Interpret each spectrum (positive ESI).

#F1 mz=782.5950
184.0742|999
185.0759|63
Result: Composition C43H86NNaO7P+; not identified further. Likely class: Glycerophospholipids. Another ion of the same compound would help confirm this. Retention time: 8.5 min.

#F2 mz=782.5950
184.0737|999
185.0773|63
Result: Composition C43H86NNaO7P+; not identified further. Likely class: Glycerophospholipids. Another ion of the same compound would help confirm this. Retention time: 8.9 min.

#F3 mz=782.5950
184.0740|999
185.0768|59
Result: Composition C43H86NNaO7P+; not identified further. Likely class: Glycerophospholipids. Another ion of the same compound would help confirm this. Retention time: 9.6 min.

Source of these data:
Organism: Camellia sinensis
Material: green tea
Dataset: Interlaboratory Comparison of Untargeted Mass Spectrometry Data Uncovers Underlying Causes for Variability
Keywords: natural products, green tea, comparison
